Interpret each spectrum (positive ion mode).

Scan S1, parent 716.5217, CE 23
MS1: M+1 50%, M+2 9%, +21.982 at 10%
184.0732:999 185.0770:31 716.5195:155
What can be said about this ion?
Ion C39H75NO8P+, likely [M+H]+ of C39H74NO8P; structure open. Likely class: Glycerophospholipids. Estimated probability 0.97. It comes off at 6.7 min.
Peak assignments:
184.0732 = C5H15NO4P+
716.5195 = precursor

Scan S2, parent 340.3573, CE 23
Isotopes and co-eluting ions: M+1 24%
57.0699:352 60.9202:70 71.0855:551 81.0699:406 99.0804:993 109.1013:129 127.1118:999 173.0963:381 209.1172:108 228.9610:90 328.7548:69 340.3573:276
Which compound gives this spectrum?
Ion formula probably C22H46NO+. Estimated probability 0.85. It comes off at 6.4 min.
Peak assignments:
57.0699 = C4H9+
71.0855 = C5H11+
81.0699 = C6H9+
99.0804 = C6H11O+
109.1013 = C8H13+
127.1118 = C8H15O+
340.3573 = precursor

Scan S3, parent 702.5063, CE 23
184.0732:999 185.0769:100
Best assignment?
Lipid PC 30:2 (C38H72NO8P, [M+H]+); chains and positions are not fixed. Estimated probability 0.95. It comes off at 6.6 min.
Peak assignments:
184.0732 = C5H15NO4P+

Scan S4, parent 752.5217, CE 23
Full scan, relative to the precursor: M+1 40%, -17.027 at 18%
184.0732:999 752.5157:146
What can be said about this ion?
Level 3: PC 34:5 | C42H74NO8P | [M+H]+. Sum composition; the individual chains are not resolved. It comes off at 6.5 min.
Peak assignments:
184.0732 = C5H15NO4P+
752.5157 = precursor

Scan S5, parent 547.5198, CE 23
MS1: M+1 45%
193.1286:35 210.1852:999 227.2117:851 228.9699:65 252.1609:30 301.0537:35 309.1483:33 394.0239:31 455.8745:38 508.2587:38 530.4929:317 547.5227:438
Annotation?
Precursor ion composition C35H67N2O2+; no structure assigned. It comes off at 6.2 min.
Peak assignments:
210.1852 = C13H24NO+
227.2117 = C13H27N2O+
530.4929 = C35H64NO2+ (NH3 lost)
547.5227 = precursor

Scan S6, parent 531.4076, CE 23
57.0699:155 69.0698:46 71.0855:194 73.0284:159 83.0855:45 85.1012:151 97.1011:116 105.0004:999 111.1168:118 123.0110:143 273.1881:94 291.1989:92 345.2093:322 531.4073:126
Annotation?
[M+H]+ of C30H58O5S; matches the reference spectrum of CCCCCCCCCCCCOC(=O)CCSCCC(=O)OCCCCCCC(O)CCCCC. Chain isomers are possible. (Carboxylic acids and derivatives). It comes off at 6.7 min.
Peak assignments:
71.0855 = C5H11+
73.0284 = C3H5O2+
83.0855 = C6H11+
85.1012 = C6H13+
97.1011 = C7H13+
105.0004 = C3H5O2S+
111.1168 = C8H15+
123.0110 = C3H7O3S+
273.1881 = C15H29O2S+
291.1989 = C15H31O3S+
345.2093 = C18H33O4S+ (C12H26O lost)
531.4073 = precursor

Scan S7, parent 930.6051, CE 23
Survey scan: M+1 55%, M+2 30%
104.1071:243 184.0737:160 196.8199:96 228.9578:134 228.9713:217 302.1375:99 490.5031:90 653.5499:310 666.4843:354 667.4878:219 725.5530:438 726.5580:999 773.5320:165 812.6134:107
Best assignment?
Ion formula probably C49H89NO13P+. Estimated probability 0.50. It comes off at 6.9 min.
Peak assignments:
184.0737 = C5H15NO4P+
666.4843 = C38H69NO6P+
726.5580 = C42H79O7P+•
773.5320 = C42H78O10P+ (C7H11NO3 lost)

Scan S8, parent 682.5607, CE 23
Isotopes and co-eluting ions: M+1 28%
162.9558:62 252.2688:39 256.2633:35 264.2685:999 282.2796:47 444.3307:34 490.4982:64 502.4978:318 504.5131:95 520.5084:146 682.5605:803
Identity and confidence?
Ion formula C40H76NO7+; adduct and structure open. Likely class: Sphingolipids. Estimated probability 1.00. It comes off at 6.8 min.
Peak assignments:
264.2685 = C18H34N+
282.2796 = C18H36NO+
490.4982 = C33H64NO+ (C7H12O6 lost)
502.4978 = C34H64NO+ (C6H12O6 lost)
504.5131 = C34H66NO+ (C6H10O6 lost)
520.5084 = C34H66NO2+ (C6H10O5 lost)
682.5605 = precursor

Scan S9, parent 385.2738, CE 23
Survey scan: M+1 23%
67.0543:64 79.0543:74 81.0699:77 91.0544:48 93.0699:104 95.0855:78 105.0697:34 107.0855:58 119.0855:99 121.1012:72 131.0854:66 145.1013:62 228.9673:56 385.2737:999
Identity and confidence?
Ion formula C25H37O3+; adduct and structure open. Estimated probability 1.00. It comes off at 6.2 min.
Peak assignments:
67.0543 = C5H7+
79.0543 = C6H7+
81.0699 = C6H9+
91.0544 = C7H7+
93.0699 = C7H9+
95.0855 = C7H11+
105.0697 = C8H9+
107.0855 = C8H11+
119.0855 = C9H11+
121.1012 = C9H13+
131.0854 = C10H11+
145.1013 = C11H13+
385.2737 = precursor

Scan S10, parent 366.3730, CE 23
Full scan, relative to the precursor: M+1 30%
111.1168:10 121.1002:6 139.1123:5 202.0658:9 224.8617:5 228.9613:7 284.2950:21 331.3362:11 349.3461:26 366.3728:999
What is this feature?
Ion formula C24H48NO+; adduct and structure open. Estimated probability 0.91. It comes off at 6.2 min.
Peak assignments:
111.1168 = C8H15+
121.1002 = C9H13+
139.1123 = C9H15O+
284.2950 = C18H38NO+ (C6H10 lost)
331.3362 = C24H43+ (H2O + NH3 lost)
349.3461 = C24H45O+ (NH3 lost)
366.3728 = precursor

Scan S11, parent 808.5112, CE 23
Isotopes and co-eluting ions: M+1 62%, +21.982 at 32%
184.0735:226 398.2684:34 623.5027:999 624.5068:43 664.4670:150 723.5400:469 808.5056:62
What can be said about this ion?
Lipid: PS 38:6 (C44H74NO10P, [M+H]+). It comes off at 6.5 min.

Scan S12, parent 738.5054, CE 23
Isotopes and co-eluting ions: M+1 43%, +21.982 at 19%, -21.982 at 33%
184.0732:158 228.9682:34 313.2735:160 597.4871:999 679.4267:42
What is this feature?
Ion formula C41H73NO8P+; adduct and structure open. Likely class: Glycerophospholipids. Estimated probability 0.99. It comes off at 6.9 min.
Peak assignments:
184.0732 = C5H15NO4P+
313.2735 = C19H37O3+
597.4871 = C39H65O4+ (C2H8NO4P lost)

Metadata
Source: Homo sapiens
Acquired on: Thermo Orbitrap Exploris 240
Sample metadata: material: cultured fibroblast cells; strain: HFF-hTERT fibroblasts; time: 24 hours post infection; treatment: mock infection; infection status: Uninfected; chromatography: Reversed phase; Phenomenex Kinetex C18 (100 x 2.1mm,2.6um)
Project: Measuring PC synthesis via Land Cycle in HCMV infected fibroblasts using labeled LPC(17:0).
